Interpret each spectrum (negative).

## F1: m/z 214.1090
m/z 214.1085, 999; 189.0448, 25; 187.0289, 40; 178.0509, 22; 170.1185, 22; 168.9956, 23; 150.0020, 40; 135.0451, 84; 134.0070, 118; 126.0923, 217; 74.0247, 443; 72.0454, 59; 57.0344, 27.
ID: Likely formula C10H17NO4 ([M-H]-, ion C10H16NO4-). Class: Carboxylic acids and derivatives. Energy setting: 20.
Peak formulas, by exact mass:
  57.0344 C3H5O-
  72.0454 C3H6NO-
  74.0247 C2H4NO2-
  126.0923 C7H12NO-
  135.0451 C8H7O2-
  170.1185 C9H16NO2-
  214.1085 C10H16NO4- (precursor)

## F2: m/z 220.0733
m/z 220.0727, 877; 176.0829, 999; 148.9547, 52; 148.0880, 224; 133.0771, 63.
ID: Likely formula C10H11N3O3 ([M-H]-, ion C10H10N3O3-). Energy setting: 10.
Peak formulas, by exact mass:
  133.0771 C8H9N2-
  148.0880 C8H10N3-
  176.0829 C9H10N3O-
  220.0727 C10H10N3O3- (precursor)

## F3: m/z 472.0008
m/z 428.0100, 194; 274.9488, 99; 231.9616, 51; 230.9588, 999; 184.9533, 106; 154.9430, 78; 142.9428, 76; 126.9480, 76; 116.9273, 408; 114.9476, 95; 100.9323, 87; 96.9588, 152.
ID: Not annotated. Energy setting: 30.

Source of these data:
Organism listed for the study: Homo sapiens
Dataset: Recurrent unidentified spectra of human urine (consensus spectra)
